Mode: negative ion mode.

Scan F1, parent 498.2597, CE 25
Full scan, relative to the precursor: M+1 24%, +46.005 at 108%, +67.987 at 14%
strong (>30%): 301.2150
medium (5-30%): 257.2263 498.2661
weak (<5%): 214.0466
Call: Fragments are those of a lysophosphatidylethanolamine. Mass fits LPE 20:5, C25H42NO7P, as [M-H]-. RT = 93 s.
Fragment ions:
  214.0466 C5H13NO6P-
  257.2263 C19H29-
  301.2150 C20H29O2-

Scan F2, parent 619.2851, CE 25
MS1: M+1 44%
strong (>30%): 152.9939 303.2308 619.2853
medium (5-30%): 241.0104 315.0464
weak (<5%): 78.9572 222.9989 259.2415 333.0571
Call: Fragments are those of a lysophosphatidylinositol. Mass fits LPI 20:4, C29H49O12P, as [M-H]-. RT = 94 s.
Fragment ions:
  152.9939 C3H6O5P-
  222.9989 C6H8O7P-
  241.0104 C6H10O8P-
  259.2415 C19H31-
  303.2308 C20H31O2-
  315.0464 C9H16O10P-
  333.0571 C9H18O11P-
  619.2853 precursor

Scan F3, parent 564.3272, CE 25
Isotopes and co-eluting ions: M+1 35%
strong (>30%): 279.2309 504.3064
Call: Level 3: LPC 18:2 | C26H50NO7P | [M+HCOO]-. RT = 94 s.
Fragment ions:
  279.2309 C18H31O2-
  504.3064 C25H47NO7P- (C2H4O2 lost)

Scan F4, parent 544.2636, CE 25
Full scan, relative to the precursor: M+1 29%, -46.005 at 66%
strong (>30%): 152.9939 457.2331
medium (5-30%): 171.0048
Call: Ion formula C26H43NO9P-; adduct and structure open. Class: Glycerophospholipids. Estimated probability 0.99. RT = 97 s.
Fragment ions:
  152.9939 C3H6O5P-
  171.0048 C3H8O6P-
  457.2331 C23H38O7P- (C3H5NO2 lost)

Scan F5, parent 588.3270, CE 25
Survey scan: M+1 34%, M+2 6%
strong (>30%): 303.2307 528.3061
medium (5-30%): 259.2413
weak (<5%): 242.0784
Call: [M+HCOO]- of LPC 20:4, C28H50NO7P (rule-based lipid annotation). RT = 97 s.
Fragment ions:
  242.0784 C7H17NO6P-
  259.2413 C19H31-
  303.2307 C20H31O2-
  528.3061 C27H47NO7P- (C2H4O2 lost)

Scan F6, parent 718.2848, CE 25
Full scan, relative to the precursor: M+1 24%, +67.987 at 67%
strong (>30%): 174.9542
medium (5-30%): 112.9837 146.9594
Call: Unassigned. RT = 100 s

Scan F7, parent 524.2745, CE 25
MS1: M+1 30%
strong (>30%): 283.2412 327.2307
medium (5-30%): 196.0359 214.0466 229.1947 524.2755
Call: [M-H]- of LPE 22:6, C27H44NO7P (rule-based lipid annotation). RT = 101 s.
Fragment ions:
  196.0359 C5H11NO5P-
  214.0466 C5H13NO6P-
  229.1947 C17H25-
  283.2412 C21H31-
  327.2307 C22H31O2-
  524.2755 precursor

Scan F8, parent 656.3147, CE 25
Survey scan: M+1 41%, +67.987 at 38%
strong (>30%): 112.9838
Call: Ion formula C30H52NNaO11P-; adduct and structure open. Another ion of the same compound would help confirm this. Estimated probability 0.98. RT = 102 s.
Fragment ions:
  112.9838 C2H2NaO4-

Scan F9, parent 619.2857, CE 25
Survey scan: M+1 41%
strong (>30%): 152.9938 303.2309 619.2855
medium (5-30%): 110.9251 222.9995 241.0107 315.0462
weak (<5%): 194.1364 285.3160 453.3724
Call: Fragments are those of a lysophosphatidylinositol. Mass fits LPI 20:4, C29H49O12P, as [M-H]-. RT = 102 s.
Fragment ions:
  152.9938 C3H6O5P-
  222.9995 C6H8O7P-
  241.0107 C6H10O8P-
  303.2309 C20H31O2-
  315.0462 C9H16O10P-
  619.2855 precursor

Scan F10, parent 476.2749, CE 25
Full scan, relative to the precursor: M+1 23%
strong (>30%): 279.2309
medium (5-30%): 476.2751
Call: C23H43NO7P-; most likely C23H44NO7P as [M-H]-. No structure assigned. Estimated probability 1.00. RT = 102 s.
Fragment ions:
  279.2309 C18H31O2-
  476.2751 precursor

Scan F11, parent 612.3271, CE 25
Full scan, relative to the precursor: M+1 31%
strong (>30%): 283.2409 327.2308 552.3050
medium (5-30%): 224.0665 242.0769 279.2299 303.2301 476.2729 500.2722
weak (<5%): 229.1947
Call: Fragments are those of a lysophosphatidylcholine. Mass fits LPC 22:6, C30H50NO7P, as [M+HCOO]-. RT = 104 s.
Fragment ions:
  229.1947 C17H25-
  279.2299 C18H31O2-
  283.2409 C21H31-
  303.2301 C20H31O2-
  327.2308 C22H31O2-
  552.3050 C29H47NO7P- (C2H4O2 lost)

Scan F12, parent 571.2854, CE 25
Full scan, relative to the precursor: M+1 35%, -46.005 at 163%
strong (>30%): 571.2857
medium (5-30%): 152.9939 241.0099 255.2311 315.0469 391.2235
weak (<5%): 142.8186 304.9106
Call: Level 3: LPI 16:0 | C25H49O12P | [M-H]-. RT = 107 s.
Fragment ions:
  152.9939 C3H6O5P-
  241.0099 C6H10O8P-
  255.2311 C16H31O2-
  315.0469 C9H16O10P-
  391.2235 C19H36O6P-
  571.2857 precursor

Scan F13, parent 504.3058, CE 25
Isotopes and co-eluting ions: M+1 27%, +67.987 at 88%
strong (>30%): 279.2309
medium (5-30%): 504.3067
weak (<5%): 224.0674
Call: C25H47NO7P-; most likely C25H48NO7P as [M-H]-. No structure assigned. Class: Glycerophospholipids. Estimated probability 0.99. RT = 108 s.
Structure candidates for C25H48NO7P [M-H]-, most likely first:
  0.13 CCCCCC=CCC=CCCCCCCCC(=O)OCC(O)COP(=O)(O)OCCN(C)C (in silico)
  0.13 CCCCCC=CCC=CCCCCCCCC(=O)OC(CO)COP(=O)(O)OCCN(C)C
  0.74 other
Fragment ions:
  224.0674 C7H15NO5P-
  279.2309 C18H31O2-
  504.3067 precursor

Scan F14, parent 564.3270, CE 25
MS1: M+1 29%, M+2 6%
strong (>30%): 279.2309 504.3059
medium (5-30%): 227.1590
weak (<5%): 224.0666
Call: Level 3: LPC 18:2 | C26H50NO7P | [M+HCOO]-. RT = 108 s.
Fragment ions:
  224.0666 C7H15NO5P-
  279.2309 C18H31O2-
  504.3059 C25H47NO7P- (C2H4O2 lost)

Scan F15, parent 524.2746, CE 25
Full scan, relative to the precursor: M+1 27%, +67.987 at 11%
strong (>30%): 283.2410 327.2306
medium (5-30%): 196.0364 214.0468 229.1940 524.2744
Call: lysophosphatidylethanolamine; LPE 22:6; C27H44NO7P; [M-H]-. RT = 108 s.
Fragment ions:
  196.0364 C5H11NO5P-
  214.0468 C5H13NO6P-
  229.1940 C17H25-
  283.2410 C21H31-
  327.2306 C22H31O2-
  524.2744 precursor

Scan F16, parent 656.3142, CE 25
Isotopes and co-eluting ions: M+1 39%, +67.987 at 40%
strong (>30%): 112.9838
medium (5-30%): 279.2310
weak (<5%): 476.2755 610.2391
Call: Ion formula C30H52NNaO11P-; adduct and structure open. Another ion of the same compound would help confirm this. Estimated probability 0.98. RT = 109 s.
Fragment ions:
  112.9838 C2H2NaO4-
  279.2310 C18H31O2-

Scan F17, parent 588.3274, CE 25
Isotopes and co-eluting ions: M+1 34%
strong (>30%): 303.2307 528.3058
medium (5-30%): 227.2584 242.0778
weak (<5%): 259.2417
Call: Fragments are those of a lysophosphatidylcholine. Mass fits LPC 20:4, C28H50NO7P, as [M+HCOO]-. RT = 111 s.
Fragment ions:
  242.0778 C7H17NO6P-
  259.2417 C19H31-
  303.2307 C20H31O2-
  528.3058 C27H47NO7P- (C2H4O2 lost)

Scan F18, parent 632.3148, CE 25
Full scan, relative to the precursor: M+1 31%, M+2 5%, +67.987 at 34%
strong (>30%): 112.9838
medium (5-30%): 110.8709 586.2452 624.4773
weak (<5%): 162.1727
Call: Ion formula C28H52NNaO11P-; adduct and structure open. Another ion of the same compound would help confirm this. Estimated probability 0.98. RT = 111 s.
Fragment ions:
  112.9838 C2H2NaO4-

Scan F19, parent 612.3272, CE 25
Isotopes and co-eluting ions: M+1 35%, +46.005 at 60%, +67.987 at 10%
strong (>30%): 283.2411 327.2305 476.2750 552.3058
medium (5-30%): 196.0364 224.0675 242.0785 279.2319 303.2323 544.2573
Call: [M+HCOO]- of LPC 22:6, C30H50NO7P (rule-based lipid annotation). RT = 111 s.
Fragment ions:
  196.0364 C5H11NO5P-
  224.0675 C7H15NO5P-
  242.0785 C7H17NO6P-
  283.2411 C21H31-
  327.2305 C22H31O2-
  476.2750 C23H43NO7P-
  552.3058 C29H47NO7P- (C2H4O2 lost)

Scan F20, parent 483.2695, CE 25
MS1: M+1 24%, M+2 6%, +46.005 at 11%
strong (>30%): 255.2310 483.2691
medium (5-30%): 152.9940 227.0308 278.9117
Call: Level 3: LPG 16:0 | C22H45O9P | [M-H]-. RT = 111 s.
Fragment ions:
  152.9940 C3H6O5P-
  227.0308 C6H12O7P-
  255.2310 C16H31O2-
  483.2691 precursor

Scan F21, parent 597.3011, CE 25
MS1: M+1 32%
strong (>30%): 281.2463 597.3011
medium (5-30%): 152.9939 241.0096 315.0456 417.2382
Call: Lipid: LPI 18:1 (C27H51O12P, [M-H]-). RT = 112 s.
Fragment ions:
  152.9939 C3H6O5P-
  241.0096 C6H10O8P-
  281.2463 C18H33O2-
  315.0456 C9H16O10P-
  417.2382 C21H38O6P-
  597.3011 precursor

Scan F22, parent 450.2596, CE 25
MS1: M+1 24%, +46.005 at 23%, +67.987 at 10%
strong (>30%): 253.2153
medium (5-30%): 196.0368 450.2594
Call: LPE 16:1, C21H42NO7P, [M-H]-; lysophosphatidylethanolamine by its class-specific fragments. RT = 113 s.
Fragment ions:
  196.0368 C5H11NO5P-
  253.2153 C16H29O2-
  450.2594 precursor

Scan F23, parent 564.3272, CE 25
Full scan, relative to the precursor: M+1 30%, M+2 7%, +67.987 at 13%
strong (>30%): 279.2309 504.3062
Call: lysophosphatidylcholine; LPC 18:2; C26H50NO7P; [M+HCOO]-. RT = 115 s.
Fragment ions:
  279.2309 C18H31O2-
  504.3062 C25H47NO7P- (C2H4O2 lost)

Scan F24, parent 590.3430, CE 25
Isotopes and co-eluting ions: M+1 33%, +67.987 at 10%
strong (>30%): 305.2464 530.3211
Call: Lipid: LPC 20:3 (C28H52NO7P, [M+HCOO]-). RT = 115 s.
Fragment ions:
  305.2464 C20H33O2-
  530.3211 C27H49NO7P- (C2H4O2 lost)

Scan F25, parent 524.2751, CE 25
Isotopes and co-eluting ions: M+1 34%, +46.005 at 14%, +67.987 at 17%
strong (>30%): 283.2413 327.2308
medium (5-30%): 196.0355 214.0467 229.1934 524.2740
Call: LPE 22:6, C27H44NO7P, [M-H]-; lysophosphatidylethanolamine by its class-specific fragments. RT = 115 s.
Fragment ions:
  214.0467 C5H13NO6P-
  229.1934 C17H25-
  283.2413 C21H31-
  327.2308 C22H31O2-
  524.2740 precursor

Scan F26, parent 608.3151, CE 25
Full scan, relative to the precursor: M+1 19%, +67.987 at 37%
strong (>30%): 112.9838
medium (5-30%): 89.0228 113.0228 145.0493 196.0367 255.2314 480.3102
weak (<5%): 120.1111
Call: Ion formula C26H52NNaO11P-; adduct and structure open. Another ion of the same compound would help confirm this. Estimated probability 0.98. RT = 115 s.
Fragment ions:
  89.0228 C3H5O3-
  112.9838 C2H2NaO4-
  113.0228 C5H5O3-
  145.0493 C6H9O4-
  255.2314 C16H31O2-

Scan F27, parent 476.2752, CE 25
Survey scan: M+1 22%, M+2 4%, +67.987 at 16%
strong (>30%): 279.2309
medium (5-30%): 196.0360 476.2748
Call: C23H43NO7P-; most likely C23H44NO7P as [M-H]-. No structure assigned. Class: Glycerophospholipids. Estimated probability 1.00. RT = 116 s.
Fragment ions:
  196.0360 C5H11NO5P-
  279.2309 C18H31O2-
  476.2748 precursor

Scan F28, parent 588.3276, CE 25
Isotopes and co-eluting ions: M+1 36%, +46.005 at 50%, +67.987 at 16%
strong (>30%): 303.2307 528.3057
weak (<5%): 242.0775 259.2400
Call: [M+HCOO]- of LPC 20:4, C28H50NO7P (rule-based lipid annotation). RT = 118 s.
Fragment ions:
  242.0775 C7H17NO6P-
  303.2307 C20H31O2-
  528.3057 C27H47NO7P- (C2H4O2 lost)

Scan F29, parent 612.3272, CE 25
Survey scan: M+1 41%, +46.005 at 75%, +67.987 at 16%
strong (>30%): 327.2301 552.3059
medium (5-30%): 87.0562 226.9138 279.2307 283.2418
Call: [M+HCOO]- of LPC 22:6, C30H50NO7P (rule-based lipid annotation). RT = 118 s.
Fragment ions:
  279.2307 C18H31O2-
  283.2418 C21H31-
  327.2301 C22H31O2-
  552.3059 C29H47NO7P- (C2H4O2 lost)

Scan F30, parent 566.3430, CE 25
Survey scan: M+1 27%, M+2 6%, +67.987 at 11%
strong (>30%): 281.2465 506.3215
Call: LPC 18:1, C26H52NO7P, [M+HCOO]-; lysophosphatidylcholine by its class-specific fragments. RT = 118 s.
Fragment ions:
  281.2465 C18H33O2-
  506.3215 C25H49NO7P- (C2H4O2 lost)

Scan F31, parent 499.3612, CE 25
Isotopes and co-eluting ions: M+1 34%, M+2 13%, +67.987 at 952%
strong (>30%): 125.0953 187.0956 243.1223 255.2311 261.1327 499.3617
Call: Ion formula C28H51O7-; adduct and structure open. Class: Glycerolipids. Estimated probability 1.00. RT = 121 s.
Fragment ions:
  125.0953 C8H13O-
  187.0956 C9H15O4-
  243.1223 C12H19O5-
  255.2311 C16H31O2-
  261.1327 C12H21O6-
  499.3617 precursor

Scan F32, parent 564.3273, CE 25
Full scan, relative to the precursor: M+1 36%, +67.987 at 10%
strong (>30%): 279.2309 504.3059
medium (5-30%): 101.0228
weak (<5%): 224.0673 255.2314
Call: LPC 18:2, C26H50NO7P, [M+HCOO]-; lysophosphatidylcholine by its class-specific fragments. RT = 122 s.
Fragment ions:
  101.0228 C4H5O3-
  224.0673 C7H15NO5P-
  255.2314 C16H31O2-
  279.2309 C18H31O2-
  504.3059 C25H47NO7P- (C2H4O2 lost)

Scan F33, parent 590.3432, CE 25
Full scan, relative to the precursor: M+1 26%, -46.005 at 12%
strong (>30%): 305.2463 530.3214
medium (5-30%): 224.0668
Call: Lipid: LPC 20:3 (C28H52NO7P, [M+HCOO]-). RT = 122 s.
Fragment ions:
  224.0668 C7H15NO5P-
  305.2463 C20H33O2-
  530.3214 C27H49NO7P- (C2H4O2 lost)

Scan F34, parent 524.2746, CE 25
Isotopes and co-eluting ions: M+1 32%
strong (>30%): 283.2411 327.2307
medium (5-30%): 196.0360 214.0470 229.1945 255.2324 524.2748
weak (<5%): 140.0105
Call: Fragments are those of a lysophosphatidylethanolamine. Mass fits LPE 22:6, C27H44NO7P, as [M-H]-. RT = 122 s.
Fragment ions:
  140.0105 C2H7NO4P-
  196.0360 C5H11NO5P-
  214.0470 C5H13NO6P-
  229.1945 C17H25-
  283.2411 C21H31-
  327.2307 C22H31O2-
  524.2748 precursor

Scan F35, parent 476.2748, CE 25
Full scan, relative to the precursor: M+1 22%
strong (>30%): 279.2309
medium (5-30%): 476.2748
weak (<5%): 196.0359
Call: C23H43NO7P-; most likely C23H44NO7P as [M-H]-. No structure assigned. Class: Glycerophospholipids. Estimated probability 1.00. RT = 123 s.
Fragment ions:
  196.0359 C5H11NO5P-
  279.2309 C18H31O2-
  476.2748 precursor

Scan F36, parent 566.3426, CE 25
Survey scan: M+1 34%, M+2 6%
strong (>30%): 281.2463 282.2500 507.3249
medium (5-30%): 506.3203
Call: Lipid: LPC 18:1 (C26H52NO7P, [M+HCOO]-). RT = 124 s.
Fragment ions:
  281.2463 C18H33O2-
  506.3203 C25H49NO7P- (C2H4O2 lost)

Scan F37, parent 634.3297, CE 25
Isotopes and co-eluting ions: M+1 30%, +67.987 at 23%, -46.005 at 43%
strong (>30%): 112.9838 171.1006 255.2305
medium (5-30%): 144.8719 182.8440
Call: Ion formula C28H54NNaO11P-; adduct and structure open. Another ion of the same compound would help confirm this. Estimated probability 0.97. RT = 124 s.
Fragment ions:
  112.9838 C2H2NaO4-
  171.1006 C9H15O3-
  255.2305 C16H31O2-

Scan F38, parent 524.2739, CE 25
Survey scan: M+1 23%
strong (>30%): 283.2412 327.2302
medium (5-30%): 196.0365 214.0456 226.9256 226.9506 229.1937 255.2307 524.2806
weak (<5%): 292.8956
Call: Fragments are those of a lysophosphatidylethanolamine. Mass fits LPE 22:6, C27H44NO7P, as [M-H]-. RT = 129 s.
Fragment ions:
  196.0365 C5H11NO5P-
  229.1937 C17H25-
  255.2307 C16H31O2-
  283.2412 C21H31-
  327.2302 C22H31O2-

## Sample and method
MS platform: Thermo Q Exactive Plus Orbitrap
Method: negative mode, reversed phase C18
Run type: pooled QC
This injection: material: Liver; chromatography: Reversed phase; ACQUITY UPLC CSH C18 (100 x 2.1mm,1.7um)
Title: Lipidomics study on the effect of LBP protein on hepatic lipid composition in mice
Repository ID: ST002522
